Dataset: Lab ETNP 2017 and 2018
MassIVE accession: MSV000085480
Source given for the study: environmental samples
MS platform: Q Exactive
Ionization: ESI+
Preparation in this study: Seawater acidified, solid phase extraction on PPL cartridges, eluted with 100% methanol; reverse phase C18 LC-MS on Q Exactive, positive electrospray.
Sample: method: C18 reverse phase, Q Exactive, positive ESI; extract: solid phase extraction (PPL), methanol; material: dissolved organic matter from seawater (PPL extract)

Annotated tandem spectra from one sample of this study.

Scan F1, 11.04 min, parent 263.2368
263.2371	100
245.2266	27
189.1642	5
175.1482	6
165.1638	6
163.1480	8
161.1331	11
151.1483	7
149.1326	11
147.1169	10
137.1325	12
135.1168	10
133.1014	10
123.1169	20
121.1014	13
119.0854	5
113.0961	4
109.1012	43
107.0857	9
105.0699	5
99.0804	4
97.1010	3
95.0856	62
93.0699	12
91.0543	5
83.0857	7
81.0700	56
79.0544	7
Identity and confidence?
Ion formula C18H31O+; adduct and structure open. Class: Fatty Acyls.
Fragment ions: 263.2371 precursor; 245.2266 C18H29+ loss of H2O; 189.1642 C14H21+ loss of C4H10O; 175.1482 C13H19+ loss of C5H12O; 165.1638 C12H21+ loss of C6H10O; 163.1480 C12H19+; 161.1331 C12H17+; 151.1483 C11H19+; 149.1326 C11H17+; 147.1169 C11H15+; 137.1325 C10H17+; 135.1168 C10H15+; 133.1014 C10H13+; 123.1169 C9H15+; 121.1014 C9H13+; 119.0854 C9H11+; 113.0961 C7H13O+; 109.1012 C8H13+; 107.0857 C8H11+; 105.0699 C8H9+; 99.0804 C6H11O+; 97.1010 C7H13+; 95.0856 C7H11+; 93.0699 C7H9+; 91.0543 C7H7+; 83.0857 C6H11+; 81.0700 C6H9+; 79.0544 C6H7+

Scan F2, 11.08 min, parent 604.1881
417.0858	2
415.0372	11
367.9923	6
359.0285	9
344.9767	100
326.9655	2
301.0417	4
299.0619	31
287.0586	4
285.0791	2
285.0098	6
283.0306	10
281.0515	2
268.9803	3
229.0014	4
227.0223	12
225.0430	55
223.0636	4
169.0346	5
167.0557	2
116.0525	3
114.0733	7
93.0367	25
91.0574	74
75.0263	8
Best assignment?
No confident match or formula.

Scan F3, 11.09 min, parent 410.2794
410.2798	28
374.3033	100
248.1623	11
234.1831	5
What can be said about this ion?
Unknown.

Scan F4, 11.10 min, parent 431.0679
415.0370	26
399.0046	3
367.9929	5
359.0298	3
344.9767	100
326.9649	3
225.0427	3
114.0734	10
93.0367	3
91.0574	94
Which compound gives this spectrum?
Not annotated.

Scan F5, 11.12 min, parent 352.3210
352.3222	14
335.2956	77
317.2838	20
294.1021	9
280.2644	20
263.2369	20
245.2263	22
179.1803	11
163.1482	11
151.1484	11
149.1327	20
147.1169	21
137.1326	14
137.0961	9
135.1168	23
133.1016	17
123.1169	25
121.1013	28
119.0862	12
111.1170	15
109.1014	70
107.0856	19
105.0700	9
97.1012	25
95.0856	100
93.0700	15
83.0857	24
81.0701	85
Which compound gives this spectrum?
Ion formula C22H42NO2+; adduct and structure open.
Fragment ions: 352.3222 precursor; 335.2956 C22H39O2+ loss of NH3; 317.2838 C22H37O+ loss of H2O + NH3; 280.2644 C18H34NO+ loss of C4H8O; 263.2369 C18H31O+ loss of C4H11NO; 179.1803 C13H23+; 163.1482 C12H19+; 151.1484 C11H19+; 149.1327 C11H17+; 147.1169 C11H15+; 137.1326 C10H17+; 137.0961 C9H13O+; 135.1168 C10H15+; 133.1016 C10H13+; 123.1169 C9H15+; 121.1013 C9H13+; 119.0862 C9H11+; 111.1170 C8H15+; 109.1014 C8H13+; 107.0856 C8H11+; 105.0700 C8H9+; 97.1012 C7H13+; 95.0856 C7H11+; 93.0700 C7H9+; 83.0857 C6H11+; 81.0701 C6H9+

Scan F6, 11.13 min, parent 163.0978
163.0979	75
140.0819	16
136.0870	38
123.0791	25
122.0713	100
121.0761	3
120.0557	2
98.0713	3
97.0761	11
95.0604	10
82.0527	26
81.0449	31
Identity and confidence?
Ion formula C8H11N4+; adduct and structure open.
Fragment ions: 163.0979 precursor; 136.0870 C7H10N3+ loss of HCN; 123.0791 C6H9N3+•; 122.0713 C6H8N3+ loss of C2H3N; 97.0761 C5H9N2+ loss of C3H2N2; 95.0604 C5H7N2+ loss of C3H4N2; 81.0449 C4H5N2+ loss of C4H6N2

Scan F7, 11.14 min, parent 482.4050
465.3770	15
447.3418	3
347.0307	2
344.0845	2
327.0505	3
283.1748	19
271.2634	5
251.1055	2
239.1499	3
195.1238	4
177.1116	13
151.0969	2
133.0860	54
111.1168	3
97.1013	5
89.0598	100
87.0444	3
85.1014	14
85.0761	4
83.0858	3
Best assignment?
Ion C25H56NO7+, likely [M+NH4]+ of C25H52O7; structure open. Class: Organooxygen compounds.
Fragment ions: 283.1748 C12H27O7+; 97.1013 C7H13+; 85.1014 C6H13+
Possible structures for C25H52O7 [M+NH4]+ (probability): CCCCCCCCCCCCCOCCOCCOCCOCCOCCOCCO, p=0.30; CC(C)CCCCCCCCCCOCCOCCOCCOCCOCCOCCO, p=0.09; not listed, p=0.61

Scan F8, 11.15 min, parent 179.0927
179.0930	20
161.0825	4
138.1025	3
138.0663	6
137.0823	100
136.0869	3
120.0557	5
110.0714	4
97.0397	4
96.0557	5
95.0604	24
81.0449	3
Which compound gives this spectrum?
Ion formula C8H11N4O+; adduct and structure open.
Fragment ions: 179.0930 precursor; 161.0825 C8H9N4+ loss of H2O; 138.0663 C6H8N3O+ loss of C2H3N; 137.0823 C6H9N4+ loss of C2H2O; 120.0557 C6H6N3+ loss of C2H5NO; 97.0397 C4H5N2O+ loss of C4H6N2; 96.0557 C4H6N3+ loss of C4H5NO; 95.0604 C5H7N2+ loss of C3H4N2O

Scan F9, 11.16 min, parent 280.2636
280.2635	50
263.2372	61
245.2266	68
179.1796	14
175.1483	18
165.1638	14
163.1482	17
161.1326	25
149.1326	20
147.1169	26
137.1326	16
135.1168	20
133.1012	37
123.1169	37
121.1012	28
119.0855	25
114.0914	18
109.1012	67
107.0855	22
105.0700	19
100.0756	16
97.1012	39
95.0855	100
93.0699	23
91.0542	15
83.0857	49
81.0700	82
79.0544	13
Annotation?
Ion formula C18H34NO+; adduct and structure open. Class: Fatty Acyls.
Fragment ions: 280.2635 precursor; 263.2372 C18H31O+ loss of NH3; 245.2266 C18H29+ loss of H2O + NH3; 179.1796 C13H23+; 165.1638 C12H21+; 163.1482 C12H19+; 149.1326 C11H17+; 147.1169 C11H15+; 137.1326 C10H17+; 135.1168 C10H15+; 133.1012 C10H13+; 123.1169 C9H15+; 121.1012 C9H13+; 119.0855 C9H11+; 114.0914 C6H12NO+; 109.1012 C8H13+; 107.0855 C8H11+; 105.0700 C8H9+; 100.0756 C5H10NO+; 97.1012 C7H13+; 95.0855 C7H11+; 93.0699 C7H9+; 91.0542 C7H7+; 83.0857 C6H11+; 81.0700 C6H9+; 79.0544 C6H7+

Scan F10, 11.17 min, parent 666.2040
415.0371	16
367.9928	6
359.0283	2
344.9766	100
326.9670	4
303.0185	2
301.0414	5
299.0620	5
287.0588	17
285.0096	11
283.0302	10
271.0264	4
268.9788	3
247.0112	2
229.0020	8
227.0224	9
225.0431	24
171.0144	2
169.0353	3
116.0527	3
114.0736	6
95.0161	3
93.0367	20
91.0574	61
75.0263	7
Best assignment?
Unassigned.

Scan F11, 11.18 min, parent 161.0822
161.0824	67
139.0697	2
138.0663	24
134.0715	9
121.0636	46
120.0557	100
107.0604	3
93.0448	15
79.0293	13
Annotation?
Ion formula C8H9N4+; adduct and structure open.
Fragment ions: 161.0824 precursor; 134.0715 C7H8N3+ loss of HCN; 121.0636 C6H7N3+•; 120.0557 C6H6N3+ loss of C2H3N; 93.0448 C5H5N2+ loss of C3H4N2; 79.0293 C4H3N2+ loss of C4H6N2

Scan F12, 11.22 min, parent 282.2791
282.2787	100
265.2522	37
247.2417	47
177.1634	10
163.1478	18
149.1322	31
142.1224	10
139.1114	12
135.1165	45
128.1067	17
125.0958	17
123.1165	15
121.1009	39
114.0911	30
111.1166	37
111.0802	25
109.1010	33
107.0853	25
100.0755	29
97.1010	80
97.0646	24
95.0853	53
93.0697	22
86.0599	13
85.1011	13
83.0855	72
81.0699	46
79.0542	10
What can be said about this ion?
Ion formula C18H36NO+; adduct and structure open. Class: Fatty Acyls.
Fragment ions: 282.2787 precursor; 265.2522 C18H33O+ loss of NH3; 247.2417 C18H31+ loss of H2O + NH3; 149.1322 C11H17+; 142.1224 C8H16NO+; 139.1114 C9H15O+; 135.1165 C10H15+; 128.1067 C7H14NO+; 125.0958 C8H13O+; 123.1165 C9H15+; 121.1009 C9H13+; 114.0911 C6H12NO+; 111.1166 C8H15+; 111.0802 C7H11O+; 109.1010 C8H13+; 107.0853 C8H11+; 100.0755 C5H10NO+; 97.1010 C7H13+; 97.0646 C6H9O+; 95.0853 C7H11+; 93.0697 C7H9+; 86.0599 C4H8NO+; 85.1011 C6H13+; 83.0855 C6H11+; 81.0699 C6H9+; 79.0542 C6H7+

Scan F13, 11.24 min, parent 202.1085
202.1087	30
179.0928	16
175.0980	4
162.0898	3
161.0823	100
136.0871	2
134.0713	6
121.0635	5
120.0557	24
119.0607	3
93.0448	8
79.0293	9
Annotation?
Ion formula C10H12N5+; adduct and structure open.
Fragment ions: 202.1087 precursor; 175.0980 C9H11N4+ loss of HCN; 161.0823 C8H9N4+ loss of C2H3N; 134.0713 C7H8N3+ loss of C3H4N2; 120.0557 C6H6N3+ loss of C4H6N2; 93.0448 C5H5N2+; 79.0293 C4H3N2+

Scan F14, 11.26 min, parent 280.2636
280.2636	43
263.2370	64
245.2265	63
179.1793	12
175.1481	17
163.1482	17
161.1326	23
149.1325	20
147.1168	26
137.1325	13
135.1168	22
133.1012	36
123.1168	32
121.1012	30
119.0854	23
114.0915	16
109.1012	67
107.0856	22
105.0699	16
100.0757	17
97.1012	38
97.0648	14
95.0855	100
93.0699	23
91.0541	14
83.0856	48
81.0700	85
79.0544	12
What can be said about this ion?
Ion formula C18H34NO+; adduct and structure open. Class: Fatty Acyls.
Fragment ions: 280.2636 precursor; 263.2370 C18H31O+ loss of NH3; 245.2265 C18H29+ loss of H2O + NH3; 179.1793 C13H23+; 163.1482 C12H19+; 149.1325 C11H17+; 147.1168 C11H15+; 137.1325 C10H17+; 135.1168 C10H15+; 133.1012 C10H13+; 123.1168 C9H15+; 121.1012 C9H13+; 119.0854 C9H11+; 114.0915 C6H12NO+; 109.1012 C8H13+; 107.0856 C8H11+; 105.0699 C8H9+; 100.0757 C5H10NO+; 97.1012 C7H13+; 97.0648 C6H9O+; 95.0855 C7H11+; 93.0699 C7H9+; 91.0541 C7H7+; 83.0856 C6H11+; 81.0700 C6H9+; 79.0544 C6H7+

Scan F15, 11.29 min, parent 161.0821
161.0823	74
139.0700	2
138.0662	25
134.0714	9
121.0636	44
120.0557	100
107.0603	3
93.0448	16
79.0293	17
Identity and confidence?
Ion formula C8H9N4+; adduct and structure open.
Fragment ions: 161.0823 precursor; 134.0714 C7H8N3+ loss of HCN; 121.0636 C6H7N3+•; 120.0557 C6H6N3+ loss of C2H3N; 93.0448 C5H5N2+ loss of C3H4N2; 79.0293 C4H3N2+ loss of C4H6N2

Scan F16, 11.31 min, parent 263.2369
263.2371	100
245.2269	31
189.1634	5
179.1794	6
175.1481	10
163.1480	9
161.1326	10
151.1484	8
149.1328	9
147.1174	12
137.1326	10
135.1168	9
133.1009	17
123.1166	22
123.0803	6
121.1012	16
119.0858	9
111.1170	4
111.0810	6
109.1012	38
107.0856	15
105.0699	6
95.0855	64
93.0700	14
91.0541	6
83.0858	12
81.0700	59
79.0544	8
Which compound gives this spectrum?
Ion formula C18H31O+; adduct and structure open. Class: Fatty Acyls. Possibly an in-source product of F14.
Fragment ions: 263.2371 precursor; 245.2269 C18H29+ loss of H2O; 189.1634 C14H21+ loss of C4H10O; 179.1794 C13H23+ loss of C5H8O; 175.1481 C13H19+ loss of C5H12O; 163.1480 C12H19+; 161.1326 C12H17+; 151.1484 C11H19+; 149.1328 C11H17+; 147.1174 C11H15+; 137.1326 C10H17+; 135.1168 C10H15+; 133.1009 C10H13+; 123.1166 C9H15+; 123.0803 C8H11O+; 121.1012 C9H13+; 119.0858 C9H11+; 111.1170 C8H15+; 111.0810 C7H11O+; 109.1012 C8H13+; 107.0856 C8H11+; 105.0699 C8H9+; 95.0855 C7H11+; 93.0700 C7H9+; 91.0541 C7H7+; 83.0858 C6H11+; 81.0700 C6H9+; 79.0544 C6H7+

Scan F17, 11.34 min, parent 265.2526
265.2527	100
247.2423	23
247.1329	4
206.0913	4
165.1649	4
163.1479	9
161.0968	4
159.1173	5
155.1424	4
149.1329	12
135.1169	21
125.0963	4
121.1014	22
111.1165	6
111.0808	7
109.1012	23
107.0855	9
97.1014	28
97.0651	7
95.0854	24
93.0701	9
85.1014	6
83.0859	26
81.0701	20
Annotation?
Ion formula C18H33O+; adduct and structure open. Class: Fatty Acyls.
Fragment ions: 265.2527 precursor; 247.2423 C18H31+ loss of H2O; 165.1649 C12H21+; 163.1479 C12H19+; 155.1424 C10H19O+; 149.1329 C11H17+; 135.1169 C10H15+; 125.0963 C8H13O+; 121.1014 C9H13+; 111.1165 C8H15+; 111.0808 C7H11O+; 109.1012 C8H13+; 107.0855 C8H11+; 97.1014 C7H13+; 97.0651 C6H9O+; 95.0854 C7H11+; 93.0701 C7H9+; 85.1014 C6H13+; 83.0859 C6H11+; 81.0701 C6H9+

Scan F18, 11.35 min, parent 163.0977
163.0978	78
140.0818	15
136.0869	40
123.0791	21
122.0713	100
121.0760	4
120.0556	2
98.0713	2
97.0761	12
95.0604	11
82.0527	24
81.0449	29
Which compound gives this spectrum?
Ion formula C8H11N4+; adduct and structure open.
Fragment ions: 163.0978 precursor; 136.0869 C7H10N3+ loss of HCN; 123.0791 C6H9N3+•; 122.0713 C6H8N3+ loss of C2H3N; 97.0761 C5H9N2+ loss of C3H2N2; 95.0604 C5H7N2+ loss of C3H4N2; 81.0449 C4H5N2+ loss of C4H6N2

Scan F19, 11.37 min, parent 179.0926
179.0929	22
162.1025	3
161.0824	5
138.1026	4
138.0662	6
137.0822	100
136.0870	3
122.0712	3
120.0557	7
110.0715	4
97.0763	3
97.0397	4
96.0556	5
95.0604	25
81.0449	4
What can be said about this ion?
Ion formula C8H11N4O+; adduct and structure open.
Fragment ions: 179.0929 precursor; 161.0824 C8H9N4+ loss of H2O; 138.0662 C6H8N3O+ loss of C2H3N; 137.0822 C6H9N4+ loss of C2H2O; 120.0557 C6H6N3+ loss of C2H5NO; 110.0715 C5H8N3+ loss of C3H3NO; 97.0397 C4H5N2O+ loss of C4H6N2; 96.0556 C4H6N3+ loss of C4H5NO; 95.0604 C5H7N2+ loss of C3H4N2O

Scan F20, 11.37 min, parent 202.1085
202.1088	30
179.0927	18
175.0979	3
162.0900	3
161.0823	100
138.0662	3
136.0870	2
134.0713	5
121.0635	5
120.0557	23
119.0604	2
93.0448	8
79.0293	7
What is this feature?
Ion formula C10H12N5+; adduct and structure open.
Fragment ions: 202.1088 precursor; 161.0823 C8H9N4+ loss of C2H3N; 134.0713 C7H8N3+ loss of C3H4N2; 120.0557 C6H6N3+ loss of C4H6N2; 93.0448 C5H5N2+; 79.0293 C4H3N2+

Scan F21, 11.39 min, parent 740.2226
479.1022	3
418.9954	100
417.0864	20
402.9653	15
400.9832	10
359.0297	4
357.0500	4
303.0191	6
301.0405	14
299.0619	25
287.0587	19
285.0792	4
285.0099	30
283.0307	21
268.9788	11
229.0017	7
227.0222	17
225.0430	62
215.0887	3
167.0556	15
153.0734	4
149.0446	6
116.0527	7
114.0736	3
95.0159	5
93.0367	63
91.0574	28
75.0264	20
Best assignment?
Not annotated.

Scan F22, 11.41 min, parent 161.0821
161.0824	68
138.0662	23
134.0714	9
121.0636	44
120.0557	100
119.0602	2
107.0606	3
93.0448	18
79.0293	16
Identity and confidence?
Ion formula C8H9N4+; adduct and structure open.
Fragment ions: 161.0824 precursor; 134.0714 C7H8N3+ loss of HCN; 121.0636 C6H7N3+•; 120.0557 C6H6N3+ loss of C2H3N; 93.0448 C5H5N2+ loss of C3H4N2; 79.0293 C4H3N2+ loss of C4H6N2
